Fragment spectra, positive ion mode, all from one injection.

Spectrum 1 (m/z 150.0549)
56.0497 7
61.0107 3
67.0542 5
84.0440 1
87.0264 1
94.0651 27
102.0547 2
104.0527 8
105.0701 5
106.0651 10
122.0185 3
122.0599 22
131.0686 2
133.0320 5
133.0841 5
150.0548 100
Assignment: The ion is C8H8NO2+. Estimated probability 1.00. Retention time: 94 s.
Fragment ions: 150.0548 C8H8NO2+ precursor; 122.0599 C7H8NO+; 106.0651 C7H8N+; 94.0651 C6H8N+; 67.0542 C5H7+
Possible structures for C8H9NO3 [M+H-H2O]+ (probability): Pyridoxal, Cc1ncc(CO)c(C=O)c1O: 0.46; not listed: 0.54

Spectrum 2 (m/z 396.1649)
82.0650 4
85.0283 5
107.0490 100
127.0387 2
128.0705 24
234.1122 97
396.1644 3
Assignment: Tentative composition C19H26NO8+. Estimated probability 0.83. Retention time: 94 s.
Fragment ions: 396.1644 C19H26NO8+ precursor; 234.1122 C13H16NO3+; 128.0705 C6H10NO2+; 107.0490 C7H7O+; 85.0283 C4H5O2+; 82.0650 C5H8N+

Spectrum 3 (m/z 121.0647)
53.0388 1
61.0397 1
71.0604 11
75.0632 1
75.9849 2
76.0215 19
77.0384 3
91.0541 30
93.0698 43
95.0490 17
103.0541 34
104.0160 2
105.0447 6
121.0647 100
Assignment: The ion is C8H9O+. Likely class: Benzene and substituted derivatives. Estimated probability 1.00. Retention time: 102 s.
Fragment ions: 121.0647 C8H9O+ precursor; 103.0541 C8H7+; 95.0490 C6H7O+; 93.0698 C7H9+; 91.0541 C7H7+; 77.0384 C6H5+

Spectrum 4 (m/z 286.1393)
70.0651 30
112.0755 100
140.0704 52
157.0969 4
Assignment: Ion C12H20N3O5+, likely [M+H]+ of C12H19N3O5; structure open. Likely class: Carboxylic acids and derivatives. Estimated probability 1.00. Retention time: 111 s.
Fragment ions: 140.0704 C7H10NO2+; 112.0755 C6H10NO+; 70.0651 C4H8N+
Possible structures for C12H19N3O5 [M+H]+ (probability): CC(=O)N1CCCC1C(=O)NC(CCC(N)=O)C(=O)O (in silico): 0.15; not listed: 0.85

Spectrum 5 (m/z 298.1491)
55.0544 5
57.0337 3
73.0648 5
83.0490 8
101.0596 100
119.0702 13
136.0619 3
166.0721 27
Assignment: Ion C11H24NO8+, likely [M+NH4]+ of C11H20O8; structure open. Estimated probability 0.97. Retention time: 112 s.
Fragment ions: 119.0702 C5H11O3+; 101.0596 C5H9O2+; 83.0490 C5H7O+; 73.0648 C4H9O+; 55.0544 C4H7+

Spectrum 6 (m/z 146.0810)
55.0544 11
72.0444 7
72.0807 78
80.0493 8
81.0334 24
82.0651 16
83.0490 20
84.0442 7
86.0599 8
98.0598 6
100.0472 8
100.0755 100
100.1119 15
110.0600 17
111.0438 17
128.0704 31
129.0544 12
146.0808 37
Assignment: Ion C6H12NO3+, likely [M+H]+ of C6H11NO3; structure open. Estimated probability 0.87. Retention time: 114 s.
Fragment ions: 146.0808 C6H12NO3+ precursor; 129.0544 C6H9O3+; 128.0704 C6H10NO2+; 111.0438 C6H7O2+; 110.0600 C6H8NO+; 100.0755 C5H10NO+; 98.0598 C5H8NO+; 86.0599 C4H8NO+; 84.0442 C4H6NO+; 83.0490 C5H7O+; 82.0651 C5H8N+; 81.0334 C5H5O+; 80.0493 C5H6N+; 72.0807 C4H10N+; 72.0444 C3H6NO+; 55.0544 C4H7+

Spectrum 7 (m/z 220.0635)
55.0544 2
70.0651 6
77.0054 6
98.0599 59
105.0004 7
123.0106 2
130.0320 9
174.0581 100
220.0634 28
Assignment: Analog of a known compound (CC12CCC(=O)N1C(C(=O)O)CS2); mass difference +18.0106, +H2O. That gives C8H14NO4S+. Reads as water added: a hydrated form, or a less dehydrated ion of the same compound. Treat the relationship as a lead only. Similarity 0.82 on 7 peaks. Retention time: 117 s.
Fragment ions: 220.0634 C8H14NO4S+ precursor; 174.0581 C7H12NO2S+; 123.0106 C3H7O3S+; 105.0004 C3H5O2S+; 98.0599 C5H8NO+; 77.0054 C2H5OS+; 70.0651 C4H8N+; 55.0544 C4H7+

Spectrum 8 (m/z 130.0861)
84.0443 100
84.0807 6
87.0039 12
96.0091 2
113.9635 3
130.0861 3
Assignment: The ion is C6H12NO2+. Estimated probability 1.00. Retention time: 121 s.
Fragment ions: 130.0861 C6H12NO2+ precursor; 84.0807 C5H10N+; 84.0443 C4H6NO+

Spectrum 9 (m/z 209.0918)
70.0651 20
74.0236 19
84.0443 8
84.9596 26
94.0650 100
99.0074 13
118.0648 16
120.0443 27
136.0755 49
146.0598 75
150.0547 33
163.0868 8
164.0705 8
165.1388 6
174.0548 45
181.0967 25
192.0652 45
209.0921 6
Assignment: Kynurenine, C10H12N2O3, [M+H]+, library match (level 2). SMILES Nc1ccccc1C(=O)CC(N)C(=O)O. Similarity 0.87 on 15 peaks. Retention time: 130 s.
Fragment ions: 209.0921 C10H13N2O3+ precursor; 192.0652 C10H10NO3+; 174.0548 C10H8NO2+; 164.0705 C9H10NO2+; 163.0868 C9H11N2O+; 150.0547 C8H8NO2+; 146.0598 C9H8NO+; 136.0755 C8H10NO+ (*CC(=O)c1ccccc1N); 120.0443 C7H6NO+ (*C(=O)c1ccccc1N); 118.0648 C8H8N+; 99.0074 C4H3O3+; 94.0650 C6H8N+ (*c1ccccc1N); 74.0236 C2H4NO2+

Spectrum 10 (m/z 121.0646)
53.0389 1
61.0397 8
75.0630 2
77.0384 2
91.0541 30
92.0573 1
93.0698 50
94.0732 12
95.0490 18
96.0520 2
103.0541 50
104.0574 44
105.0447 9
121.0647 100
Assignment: The ion is C8H9O+. Estimated probability 1.00. Retention time: 130 s.
Fragment ions: 121.0647 C8H9O+ precursor; 103.0541 C8H7+; 95.0490 C6H7O+; 93.0698 C7H9+; 91.0541 C7H7+

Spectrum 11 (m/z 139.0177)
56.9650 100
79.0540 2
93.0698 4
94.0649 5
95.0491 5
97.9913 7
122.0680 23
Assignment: No confident match or formula. Retention time: 135 s.

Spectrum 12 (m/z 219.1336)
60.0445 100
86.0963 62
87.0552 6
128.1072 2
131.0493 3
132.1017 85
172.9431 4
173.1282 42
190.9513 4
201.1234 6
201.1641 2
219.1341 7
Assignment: Level 2: Serylleucine | C9H18N2O4 | [M+H]+ | CC(C)CC(NC(=O)C(N)CO)C(=O)O Stereochemistry is not determined. (Organic acids and derivatives / Carboxylic acids and derivatives). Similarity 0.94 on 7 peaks. Retention time: 136 s.
Fragment ions: 219.1341 C9H19N2O4+ precursor; 201.1234 C9H17N2O3+; 173.1282 C8H17N2O2+; 132.1017 C6H14NO2+; 128.1072 C7H14NO+; 87.0552 C3H7N2O+; 86.0963 C5H12N+; 60.0445 C2H6NO+

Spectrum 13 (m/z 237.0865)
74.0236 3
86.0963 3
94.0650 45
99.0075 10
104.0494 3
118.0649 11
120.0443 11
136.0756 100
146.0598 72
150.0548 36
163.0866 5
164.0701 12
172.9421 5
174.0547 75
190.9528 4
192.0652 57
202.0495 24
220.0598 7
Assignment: [M+H]+, C11H12N2O4, NC(CC(=O)c1ccccc1NC=O)C(=O)O, Formylkynurenine [level 2]. Retention time: 139 s.
Fragment ions: 220.0598 C11H10NO4+; 202.0495 C11H8NO3+; 192.0652 C10H10NO3+; 174.0547 C10H8NO2+; 164.0701 C9H10NO2+ (*CC(=O)c1ccccc1NC=O); 163.0866 C9H11N2O+; 150.0548 C8H8NO2+ (*C(=O)c1ccccc1NC=O); 146.0598 C9H8NO+; 136.0756 C8H10NO+; 120.0443 C7H6NO+ (*c1ccccc1NC=O); 118.0649 C8H8N+; 104.0494 C7H6N+; 99.0075 C4H3O3+; 94.0650 C6H8N+; 74.0236 C2H4NO2+

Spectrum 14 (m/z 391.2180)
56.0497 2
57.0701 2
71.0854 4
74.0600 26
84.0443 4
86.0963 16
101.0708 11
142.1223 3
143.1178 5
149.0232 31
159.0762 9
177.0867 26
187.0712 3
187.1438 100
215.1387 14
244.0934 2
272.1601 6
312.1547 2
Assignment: Ion C16H31N4O7+, likely [M+H]+ of C16H30N4O7; structure open. Likely class: Polypeptides. Estimated probability 1.00. Retention time: 143 s.
Fragment ions: 272.1601 C12H22N3O4+; 215.1387 C10H19N2O3+; 187.1438 C9H19N2O2+; 177.0867 C6H13N2O4+; 159.0762 C6H11N2O3+; 149.0232 C8H5O3+; 143.1178 C7H15N2O+; 101.0708 C4H9N2O+; 86.0963 C5H12N+; 84.0443 C4H6NO+; 74.0600 C3H8NO+

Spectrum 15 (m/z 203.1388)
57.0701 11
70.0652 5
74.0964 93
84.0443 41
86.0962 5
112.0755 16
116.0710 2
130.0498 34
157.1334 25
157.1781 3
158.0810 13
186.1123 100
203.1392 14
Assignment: Ion C9H19N2O3+, likely [M+H]+ of C9H18N2O3; structure open. Likely class: Carboxylic acids and derivatives. Estimated probability 0.99. Retention time: 146 s.
Fragment ions: 203.1392 C9H19N2O3+ precursor; 186.1123 C9H16NO3+; 158.0810 C7H12NO3+; 157.1334 C8H17N2O+; 130.0498 C5H8NO3+; 112.0755 C6H10NO+; 86.0962 C5H12N+; 84.0443 C4H6NO+; 74.0964 C4H12N+; 70.0652 C4H8N+; 57.0701 C4H9+
Possible structures for C9H18N2O3 [M+H]+ (probability): 2-amino-5-(butylamino)-5-oxopentanoic acid, CCCCNC(=O)CCC(N)C(=O)O: 0.05; 2-amino-5-(2-methylpropylamino)-5-oxopentanoic acid, CC(C)CNC(=O)CCC(N)C(=O)O (in silico): 0.05; not listed: 0.90

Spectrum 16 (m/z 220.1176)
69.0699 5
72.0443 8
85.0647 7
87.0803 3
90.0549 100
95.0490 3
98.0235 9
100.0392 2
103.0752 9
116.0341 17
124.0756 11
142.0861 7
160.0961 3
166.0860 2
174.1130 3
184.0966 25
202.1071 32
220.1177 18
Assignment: [M+H]+, C9H17NO5, C(O)C(C)(C)C(O)C(=O)NCCC(=O)O, pantothenic acid [level 2]. Retention time: 152 s.
Fragment ions: 220.1177 C9H18NO5+ precursor; 202.1071 C9H16NO4+; 184.0966 C9H14NO3+; 174.1130 C8H16NO3+; 166.0860 C9H12NO2+; 160.0961 C7H14NO3+ (*CNC(=O)C(O)C(C)(C)CO); 142.0861 C7H12NO2+; 124.0756 C7H10NO+; 116.0341 C4H6NO3+ (*C(=O)NCCC(=O)O); 103.0752 C5H11O2+ (*C(O)C(C)(C)CO); 100.0392 C4H6NO2+; 98.0235 C4H4NO2+; 95.0490 C6H7O+; 90.0549 C3H8NO2+; 87.0803 C5H11O+; 85.0647 C5H9O+; 72.0443 C3H6NO+; 69.0699 C5H9+

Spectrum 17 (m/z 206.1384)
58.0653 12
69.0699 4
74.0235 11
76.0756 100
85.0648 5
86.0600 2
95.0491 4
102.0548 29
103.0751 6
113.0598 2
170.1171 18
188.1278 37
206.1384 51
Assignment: Putatively Dexpanthenol (C9H19NO4, [M+H]+): CC(C)(CO)C(O)C(=O)NCCCO. Retention time: 152 s.
Fragment ions: 206.1384 C9H20NO4+ precursor; 188.1278 C9H18NO3+; 170.1171 C9H16NO2+; 113.0598 C6H9O2+; 103.0751 C5H11O2+ (*C(O)C(C)(C)CO); 102.0548 C4H8NO2+ (*C(=O)NCCCO); 95.0491 C6H7O+; 86.0600 C4H8NO+; 85.0648 C5H9O+; 76.0756 C3H10NO+; 74.0235 C2H4NO2+; 69.0699 C5H9+; 58.0653 C3H8N+

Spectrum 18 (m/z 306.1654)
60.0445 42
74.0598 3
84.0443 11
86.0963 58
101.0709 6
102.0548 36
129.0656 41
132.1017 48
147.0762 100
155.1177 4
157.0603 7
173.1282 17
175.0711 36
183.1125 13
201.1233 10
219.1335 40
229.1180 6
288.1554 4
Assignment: Ion C12H24N3O6+, likely [M+H]+ of C12H23N3O6; structure open. Likely class: Polypeptides. Estimated probability 1.00. Retention time: 154 s.
Fragment ions: 229.1180 C10H17N2O4+; 219.1335 C9H19N2O4+; 201.1233 C9H17N2O3+; 183.1125 C9H15N2O2+; 175.0711 C6H11N2O4+; 173.1282 C8H17N2O2+; 157.0603 C6H9N2O3+; 147.0762 C5H11N2O3+; 132.1017 C6H14NO2+; 129.0656 C5H9N2O2+; 102.0548 C4H8NO2+; 101.0709 C4H9N2O+; 86.0963 C5H12N+; 84.0443 C4H6NO+; 60.0445 C2H6NO+
Possible structures for C12H23N3O6 [M+H]+ (probability): Ser-Ser-Leu, CC(C)CC(NC(=O)C(CO)NC(=O)C(N)CO)C(=O)O: 0.49; Ser-Ser-Ile, CCC(C)C(NC(=O)C(CO)NC(=O)C(N)CO)C(=O)O: 0.10; not listed: 0.41

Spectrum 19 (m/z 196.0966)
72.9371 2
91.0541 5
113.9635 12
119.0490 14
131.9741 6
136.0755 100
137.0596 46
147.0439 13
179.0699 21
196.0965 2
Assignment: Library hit: Tyrosine methyl ester; C10H13NO3; [M+H]+; COC(=O)C(N)Cc1ccc(O)cc1. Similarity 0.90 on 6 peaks. Retention time: 157 s.
Fragment ions: 196.0965 C10H14NO3+ precursor; 179.0699 C10H11O3+; 147.0439 C9H7O2+; 137.0596 C8H9O2+; 136.0755 C8H10NO+ tyrosine immonium; 119.0490 C8H7O+; 91.0541 C7H7+ benzyl/tropylium

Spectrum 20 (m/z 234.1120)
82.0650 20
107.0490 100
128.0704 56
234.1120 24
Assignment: The ion is C13H16NO3+. Estimated probability 1.00. Retention time: 157 s.
Fragment ions: 234.1120 C13H16NO3+ precursor; 128.0704 C6H10NO2+; 107.0490 C7H7O+; 82.0650 C5H8N+

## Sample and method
Species: Nicotiana benthamiana
Acquired on: Q Exactive
Genotype: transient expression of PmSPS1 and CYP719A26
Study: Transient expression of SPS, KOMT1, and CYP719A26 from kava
Keywords: PmCYP719A26, kava
